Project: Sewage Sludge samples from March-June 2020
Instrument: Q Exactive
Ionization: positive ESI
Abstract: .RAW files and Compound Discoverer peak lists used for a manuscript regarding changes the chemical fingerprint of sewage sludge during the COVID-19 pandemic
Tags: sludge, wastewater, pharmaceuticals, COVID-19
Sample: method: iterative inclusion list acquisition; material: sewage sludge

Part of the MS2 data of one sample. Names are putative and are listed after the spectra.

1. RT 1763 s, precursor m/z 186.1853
57.0707 / 9 = C4H9+, 76.9920 / 7, 80.9071 / 5, 81.9790 / 5, 88.0764 / 14 = C4H10NO+, 102.0918 / 9 = C5H12NO+, 186.1851 / 100 = precursor
2. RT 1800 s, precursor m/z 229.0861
65.8918 / 3, 71.0863 / 4, 91.0325 / 4, 105.0340 / 43 = C7H5O+, 151.0390 / 100 = C8H7O3+, 229.0858 / 78 = precursor
3. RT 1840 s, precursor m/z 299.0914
55.0552 / 14 = C4H7+, 57.0709 / 39, 67.0552 / 20 = C5H7+, 69.0708 / 32 = C5H9+, 71.0864 / 44, 81.0707 / 47 = C6H9+, 83.0863 / 31, 85.1019 / 17, 93.0705 / 12 = C7H9+, 95.0861 / 30, 97.1018 / 30, 109.1016 / 21, 123.1171 / 15, 141.1274 / 16, 179.0340 / 100 = C9H7O4+, 197.0445 / 88 = C9H9O5+, 245.2265 / 17, 263.2369 / 15
4. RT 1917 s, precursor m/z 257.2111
55.0551 / 5 = C4H7+, 57.0345 / 19 = C3H5O+, 57.0709 / 55 = C4H9+, 67.0550 / 10 = C5H7+, 69.0706 / 7 = C5H9+, 71.0864 / 26 = C5H11+, 75.9152 / 3, 81.0708 / 12 = C6H9+, 83.0861 / 9 = C6H11+, 85.1019 / 20 = C6H13+, 89.0602 / 4, 95.0861 / 23 = C7H11+, 103.0760 / 6 = C5H11O2+, 109.1016 / 13 = C8H13+, 123.1172 / 5 = C9H15+, 183.1746 / 13 = C12H23O+, 201.1847 / 11, 257.2110 / 100 = precursor
5. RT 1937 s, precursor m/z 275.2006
55.0553 / 6 = C4H7+, 67.0552 / 8 = C5H7+, 69.0708 / 10 = C5H9+, 81.0708 / 11 = C6H9+, 91.0549 / 21 = C7H7+, 93.0707 / 12 = C7H9+, 95.0860 / 8 = C7H11+, 105.0701 / 38 = C8H9+, 107.0854 / 6 = C8H11+, 119.0859 / 36 = C9H11+, 121.1016 / 5 = C9H13+, 133.1010 / 35 = C10H13+, 144.0304 / 5, 145.1013 / 8 = C11H13+, 147.1168 / 18 = C11H15+, 159.1169 / 10 = C12H15+, 257.1910 / 6 = C18H25O+, 275.2003 / 100 = precursor
6. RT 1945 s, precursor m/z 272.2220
57.0709 / 15 = C4H9+, 59.9631 / 6, 66.9044 / 6, 71.0864 / 8 = C5H11+, 90.0556 / 100 = C3H8NO2+
7. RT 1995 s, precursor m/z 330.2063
72.0816 / 47 = C4H10N+, 92.0125 / 6, 98.0605 / 21 = C5H8NO+, 135.0441 / 100 = C8H7O2+, 140.1068 / 6 = C8H14NO+, 143.0303 / 6, 208.1714 / 10 = C13H22NO+, 263.7141 / 6, 266.9318 / 6, 302.9081 / 6, 330.2063 / 72 = precursor
8. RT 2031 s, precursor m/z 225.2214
55.0552 / 13 = C4H7+, 57.0709 / 30 = C4H9+, 67.0552 / 9 = C5H7+, 69.0708 / 14 = C5H9+, 71.0863 / 6 = C5H11+, 73.0655 / 5 = C4H9O+, 81.0706 / 21 = C6H9+, 83.0863 / 10 = C6H11+, 85.1019 / 98 = C6H13+, 95.0861 / 30 = C7H11+, 97.1017 / 14 = C7H13+, 109.1016 / 19 = C8H13+, 113.0965 / 100 = C7H13O+, 123.1169 / 14 = C9H15+, 137.1327 / 7 = C10H17+, 141.1273 / 7 = C9H17O+, 207.2109 / 11 = C15H27+, 225.2208 / 40 = precursor

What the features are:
1 (186.1853): C11H24NO+; most likely C11H23NO as [M+H]+. No structure assigned.
2 (229.0861): C14H13O3+; most likely C14H12O3 as [M+H]+. No structure assigned.
Structure candidates for C14H12O3 [M+H]+, most likely first: oxybenzone, COc1ccc(C(=O)c2ccccc2)c(O)c1 0.44 | (2-hydroxy-5-methoxyphenyl)-phenylmethanone, COc1ccc(O)c(C(=O)c2ccccc2)c1 0.07 | (4-hydroxy-3-methoxyphenyl)-phenylmethanone, COc1cc(C(=O)c2ccccc2)ccc1O 0.05 | not listed 0.44
3 (299.0914): Composition C17H15O5+; not identified further. Confidence 0.94.
Structure candidates for C17H14O5 [M+H]+, most likely first: Isoneobavachalcone, COc1cc(O)c(C=O)cc1C(=O)C=Cc1ccc(O)cc1 0.07 | COc1cc(O)c(C(=O)C=Cc2ccc(O)cc2)cc1C=O 0.06 | not listed 0.87
4 (257.2111): Composition C15H29O3+; not identified further. Likely class: Glycerolipids.
5 (275.2006): Composition C18H27O2+; not identified further. Likely class: Fatty Acyls. Confidence 1.00.
6 (272.2220): C15H30NO3+; most likely C15H29NO3 as [M+H]+. No structure assigned. Likely class: Carboxylic acids and derivatives.
Structure candidates for C15H29NO3 [M+H]+, most likely first: N-Dodecanoyl-N-methylglycine, CCCCCCCCCCCC(=O)N(C)CC(=O)O 0.30 | 2-(dodecanoylamino)propanoic acid, CCCCCCCCCCCC(=O)NC(C)C(=O)O 0.18 | not listed 0.52
7 (330.2063): C20H28NO3+; most likely C20H27NO3 as [M+H]+. No structure assigned. Likely class: Benzodioxoles.
Structure candidates for C20H27NO3 [M+H]+, most likely first: Piperamide-C9:1, O=C(CCCCCCC=Cc1ccc2c(c1)OCO2)N1CCCC1 0.30 | not listed 0.70
8 (225.2214): Composition C15H29O+; not identified further.
